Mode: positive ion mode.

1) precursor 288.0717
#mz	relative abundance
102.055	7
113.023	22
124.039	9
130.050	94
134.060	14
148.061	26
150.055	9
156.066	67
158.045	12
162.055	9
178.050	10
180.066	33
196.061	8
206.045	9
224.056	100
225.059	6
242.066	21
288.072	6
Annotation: Composition C11H14NO8+; not identified further. Class: Carboxylic acids and derivatives. tR 1.6 min.
Peak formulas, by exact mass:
m/z 288.072 C11H14NO8+ precursor
m/z 242.066 C10H12NO6+ (CH2O2 lost)
m/z 224.056 C10H10NO5+ (CH2O2 + H2O lost)
m/z 206.045 C10H8NO4+ (CH6O4 lost)
m/z 196.061 C9H10NO4+ (C2H4O4 lost)
m/z 180.066 C9H10NO3+ (C2H4O5 lost)
m/z 178.050 C9H8NO3+ (C2H6O5 lost)
m/z 162.055 C9H8NO2+ (C2H6O6 lost)
m/z 158.045 C6H8NO4+ (C5H6O4 lost)
m/z 156.066 C7H10NO3+ (C4H4O5 lost)
m/z 150.055 C8H8NO2+ (C3H6O6 lost)
m/z 148.061 C5H10NO4+ (C6H4O4 lost)
m/z 134.060 C8H8NO+ (C3H6O7 lost)
m/z 130.050 C5H8NO3+ (C6H6O5 lost)
m/z 124.039 C6H6NO2+ (C5H8O6 lost)
m/z 113.023 C5H5O3+ (C6H9NO5 lost)
m/z 102.055 C4H8NO2+ (C7H6O6 lost)

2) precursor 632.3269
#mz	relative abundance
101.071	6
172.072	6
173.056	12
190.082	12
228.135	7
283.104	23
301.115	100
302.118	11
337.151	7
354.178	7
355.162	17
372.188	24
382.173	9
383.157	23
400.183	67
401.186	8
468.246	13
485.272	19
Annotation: Ion C26H46N7O11+, likely [M+H]+ of C26H45N7O11; structure open. tR 1.6 min.
Peak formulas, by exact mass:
m/z 383.157 C16H23N4O7+
m/z 382.173 C16H24N5O6+
m/z 372.188 C15H26N5O6+
m/z 355.162 C15H23N4O6+
m/z 354.178 C15H24N5O5+
m/z 337.151 C15H21N4O5+
m/z 301.115 C11H17N4O6+
m/z 283.104 C11H15N4O5+
m/z 228.135 C10H18N3O3+
m/z 190.082 C6H12N3O4+
m/z 173.056 C6H9N2O4+
m/z 172.072 C6H10N3O3+
m/z 101.071 C4H9N2O+

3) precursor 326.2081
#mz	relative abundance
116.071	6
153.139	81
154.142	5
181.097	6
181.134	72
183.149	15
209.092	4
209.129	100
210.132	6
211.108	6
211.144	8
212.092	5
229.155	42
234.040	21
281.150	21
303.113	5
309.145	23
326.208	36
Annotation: Ion C16H28N3O4+, likely [M+H]+ of C16H27N3O4; structure open. tR 1.6 min.
Peak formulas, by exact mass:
m/z 326.208 C16H28N3O4+ precursor
m/z 281.150 C14H21N2O4+ (C2H7N lost)
m/z 229.155 C11H21N2O3+ (C5H7NO lost)
m/z 212.092 C10H14NO4+ (C6H14N2 lost)
m/z 211.144 C11H19N2O2+ (C5H9NO2 lost)
m/z 211.108 C10H15N2O3+ (C6H13NO lost)
m/z 209.129 C11H17N2O2+ (C5H11NO2 lost)
m/z 209.092 C10H13N2O3+ (C6H15NO lost)
m/z 183.149 C10H19N2O+ (C6H9NO3 lost)
m/z 181.134 C10H17N2O+ (C6H11NO3 lost)
m/z 181.097 C9H13N2O2+ (C7H15NO2 lost)
m/z 153.139 C9H17N2+ (C7H11NO4 lost)
m/z 116.071 C5H10NO2+

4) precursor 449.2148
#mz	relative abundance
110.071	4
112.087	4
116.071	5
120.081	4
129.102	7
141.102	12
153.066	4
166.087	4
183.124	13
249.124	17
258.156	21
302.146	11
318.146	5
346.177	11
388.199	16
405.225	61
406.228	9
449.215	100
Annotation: Ion C20H29N6O6+, likely [M+H]+ of C20H28N6O6; structure open. tR 1.7 min.
Peak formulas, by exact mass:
m/z 449.215 C20H29N6O6+ precursor
m/z 405.225 C19H29N6O4+ (CO2 lost)
m/z 388.199 C19H26N5O4+ (CH3NO2 lost)
m/z 346.177 C18H24N3O4+ (C2H5N3O2 lost)
m/z 318.146 C16H20N3O4+ (C4H9N3O2 lost)
m/z 302.146 C11H20N5O5+ (C9H9NO lost)
m/z 258.156 C10H20N5O3+ (C10H9NO3 lost)
m/z 249.124 C13H17N2O3+
m/z 183.124 C8H15N4O+
m/z 166.087 C9H12NO2+
m/z 153.066 C7H9N2O2+
m/z 141.102 C7H13N2O+
m/z 129.102 C6H13N2O+
m/z 120.081 C8H10N+
m/z 116.071 C5H10NO2+
m/z 112.087 C5H10N3+
m/z 110.071 C5H8N3+

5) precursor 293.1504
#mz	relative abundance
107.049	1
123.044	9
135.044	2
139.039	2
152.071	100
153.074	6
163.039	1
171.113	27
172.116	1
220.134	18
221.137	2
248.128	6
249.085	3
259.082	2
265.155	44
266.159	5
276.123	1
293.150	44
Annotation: Ion C15H21N2O4+, likely [M+H]+ of C15H20N2O4; structure open. tR 1.7 min.
Ranked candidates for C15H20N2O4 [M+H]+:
CC(C)CC1NC(=O)C(Cc2ccc(O)c(O)c2)NC1=O (in silico): 21%
not listed: 79%
Peak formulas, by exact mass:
m/z 293.150 C15H21N2O4+ precursor
m/z 265.155 C14H21N2O3+ (CO lost)
m/z 248.128 C14H18NO3+ (CH3NO lost)
m/z 220.134 C13H18NO2+ (C2H3NO2 lost)
m/z 171.113 C8H15N2O2+ (C7H6O2 lost)
m/z 152.071 C8H10NO2+ (C7H11NO2 lost)
m/z 123.044 C7H7O2+ (C8H14N2O2 lost)

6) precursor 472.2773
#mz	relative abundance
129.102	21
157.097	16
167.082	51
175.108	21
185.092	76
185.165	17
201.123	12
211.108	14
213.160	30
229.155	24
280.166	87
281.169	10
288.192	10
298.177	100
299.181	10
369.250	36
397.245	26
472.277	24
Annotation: Ion C21H38N5O7+, likely [M+H]+ of C21H37N5O7; structure open. tR 1.7 min.
Peak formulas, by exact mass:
m/z 472.277 C21H38N5O7+ precursor
m/z 397.245 C19H33N4O5+ (C2H5NO2 lost)
m/z 369.250 C18H33N4O4+ (C3H5NO3 lost)
m/z 298.177 C14H24N3O4+ (C7H14N2O3 lost)
m/z 288.192 C13H26N3O4+ (C8H12N2O3 lost)
m/z 280.166 C14H22N3O3+ (C7H16N2O4 lost)
m/z 229.155 C11H21N2O3+
m/z 213.160 C11H21N2O2+
m/z 211.108 C10H15N2O3+
m/z 201.123 C9H17N2O3+
m/z 185.165 C10H21N2O+
m/z 185.092 C8H13N2O3+
m/z 175.108 C7H15N2O3+
m/z 167.082 C8H11N2O2+
m/z 157.097 C7H13N2O2+
m/z 129.102 C6H13N2O+

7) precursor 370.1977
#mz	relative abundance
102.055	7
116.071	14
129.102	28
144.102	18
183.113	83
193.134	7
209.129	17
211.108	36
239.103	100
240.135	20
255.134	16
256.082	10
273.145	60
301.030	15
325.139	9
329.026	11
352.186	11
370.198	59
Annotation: Ion C17H28N3O6+, likely [M+H]+ of C17H27N3O6; structure open. tR 1.8 min.
Peak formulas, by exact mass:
m/z 370.198 C17H28N3O6+ precursor
m/z 352.186 C17H26N3O5+ (H2O lost)
m/z 325.139 C15H21N2O6+ (C2H7N lost)
m/z 273.145 C12H21N2O5+ (C5H7NO lost)
m/z 256.082 C11H14NO6+ (C6H14N2 lost)
m/z 255.134 C12H19N2O4+ (C5H9NO2 lost)
m/z 240.135 C11H18N3O3+ (C6H10O3 lost)
m/z 239.103 C11H15N2O4+ (C6H13NO2 lost)
m/z 211.108 C10H15N2O3+ (C7H13NO3 lost)
m/z 209.129 C11H17N2O2+ (C6H11NO4 lost)
m/z 193.134 C11H17N2O+ (C6H11NO5 lost)
m/z 183.113 C9H15N2O2+ (C8H13NO4 lost)
m/z 144.102 C7H14NO2+
m/z 129.102 C6H13N2O+
m/z 116.071 C5H10NO2+
m/z 102.055 C4H8NO2+

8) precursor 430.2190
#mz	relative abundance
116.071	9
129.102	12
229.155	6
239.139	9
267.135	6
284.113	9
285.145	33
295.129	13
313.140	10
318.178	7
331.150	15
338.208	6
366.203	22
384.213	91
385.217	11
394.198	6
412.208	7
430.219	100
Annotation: Ion C19H32N3O8+, likely [M+H]+ of C19H31N3O8; structure open. Class: Carboxylic acids and derivatives. tR 1.8 min.
Peak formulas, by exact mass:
m/z 430.219 C19H32N3O8+ precursor
m/z 412.208 C19H30N3O7+ (H2O lost)
m/z 394.198 C19H28N3O6+ (2 H2O lost)
m/z 384.213 C18H30N3O6+ (CH2O2 lost)
m/z 366.203 C18H28N3O5+ (CH2O2 + H2O lost)
m/z 338.208 C17H28N3O4+ (C2H4O4 lost)
m/z 331.150 C14H23N2O7+ (C5H9NO lost)
m/z 313.140 C14H21N2O6+ (C5H11NO2 lost)
m/z 295.129 C14H19N2O5+ (C5H13NO3 lost)
m/z 285.145 C13H21N2O5+ (C6H11NO3 lost)
m/z 284.113 C13H18NO6+ (C6H14N2O2 lost)
m/z 267.135 C13H19N2O4+ (C6H13NO4 lost)
m/z 239.139 C12H19N2O3+ (C7H13NO5 lost)
m/z 229.155 C11H21N2O3+
m/z 129.102 C6H13N2O+
m/z 116.071 C5H10NO2+

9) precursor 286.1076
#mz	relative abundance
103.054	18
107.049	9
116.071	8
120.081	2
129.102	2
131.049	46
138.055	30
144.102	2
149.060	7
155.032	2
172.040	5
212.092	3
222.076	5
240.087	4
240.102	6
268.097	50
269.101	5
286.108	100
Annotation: Ion C16H16NO4+, likely [M+H]+ of C16H15NO4; structure open. tR 1.8 min.
Peak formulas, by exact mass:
m/z 286.108 C16H16NO4+ precursor
m/z 268.097 C16H14NO3+ (H2O lost)
m/z 240.102 C15H14NO2+ (CH2O2 lost)
m/z 222.076 C11H12NO4+ (C5H4 lost)
m/z 149.060 C9H9O2+ (C7H7NO2 lost)
m/z 138.055 C7H8NO2+ (C9H8O2 lost)
m/z 131.049 C9H7O+ (C7H9NO3 lost)
m/z 120.081 C8H10N+ (C8H6O4 lost)
m/z 116.071 C5H10NO2+ (C11H6O2 lost)
m/z 107.049 C7H7O+ (C9H9NO3 lost)
m/z 103.054 C8H7+ (C8H9NO4 lost)

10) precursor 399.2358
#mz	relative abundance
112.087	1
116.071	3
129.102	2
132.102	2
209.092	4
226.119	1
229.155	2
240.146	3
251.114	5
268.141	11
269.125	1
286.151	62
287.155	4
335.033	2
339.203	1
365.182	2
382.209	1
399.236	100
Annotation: Ion C17H31N6O5+, likely [M+H]+ of C17H30N6O5; structure open. tR 1.8 min.
Peak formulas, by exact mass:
m/z 399.236 C17H31N6O5+ precursor
m/z 286.151 C11H20N5O4+ (C6H11NO lost)
m/z 268.141 C11H18N5O3+ (C6H13NO2 lost)
m/z 251.114 C11H15N4O3+ (C6H16N2O2 lost)
m/z 240.146 C10H18N5O2+ (C7H13NO3 lost)
m/z 209.092 C10H13N2O3+ (C7H18N4O2 lost)
m/z 116.071 C5H10NO2+

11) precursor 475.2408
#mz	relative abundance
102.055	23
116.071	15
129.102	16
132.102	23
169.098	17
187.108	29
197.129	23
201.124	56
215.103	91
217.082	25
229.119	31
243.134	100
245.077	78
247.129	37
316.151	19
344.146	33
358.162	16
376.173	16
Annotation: Ion C20H35N4O9+, likely [M+H]+ of C20H34N4O9; structure open. Class: Polypeptides. tR 1.9 min.
Peak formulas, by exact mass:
m/z 376.173 C15H26N3O8+ (C5H9NO lost)
m/z 358.162 C15H24N3O7+ (C5H11NO2 lost)
m/z 344.146 C14H22N3O7+ (C6H13NO2 lost)
m/z 316.151 C13H22N3O6+ (C7H13NO3 lost)
m/z 247.129 C10H19N2O5+
m/z 245.077 C9H13N2O6+
m/z 243.134 C11H19N2O4+
m/z 229.119 C10H17N2O4+
m/z 217.082 C8H13N2O5+
m/z 215.103 C9H15N2O4+
m/z 201.124 C9H17N2O3+
m/z 197.129 C10H17N2O2+
m/z 187.108 C8H15N2O3+
m/z 169.098 C8H13N2O2+
m/z 132.102 C6H14NO2+
m/z 129.102 C6H13N2O+
m/z 116.071 C5H10NO2+
m/z 102.055 C4H8NO2+

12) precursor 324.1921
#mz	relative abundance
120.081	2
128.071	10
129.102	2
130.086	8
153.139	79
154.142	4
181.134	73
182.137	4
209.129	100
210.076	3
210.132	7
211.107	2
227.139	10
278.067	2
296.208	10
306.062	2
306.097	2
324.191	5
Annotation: Ion C16H26N3O4+, likely [M+H]+ of C16H25N3O4; structure open. Class: Carboxylic acids and derivatives. tR 1.9 min.
Peak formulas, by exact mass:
m/z 324.191 C16H26N3O4+ precursor
m/z 227.139 C11H19N2O3+ (C5H7NO lost)
m/z 209.129 C11H17N2O2+ (C5H9NO2 lost)
m/z 181.134 C10H17N2O+ (C6H9NO3 lost)
m/z 153.139 C9H17N2+ (C7H9NO4 lost)
m/z 130.086 C6H12NO2+ (C10H14N2O2 lost)
m/z 128.071 C6H10NO2+ (C10H16N2O2 lost)

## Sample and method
Source: Streptomyces sp. OK228
Instrument: Q Exactive
Strain: Streptomyces sp. OK228
Material: culture supernatant
Medium: R2A
Extract: methanol-water (1:1)
Method: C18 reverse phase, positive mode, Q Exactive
Study: Populus trees 153 microbial isolates
MassIVE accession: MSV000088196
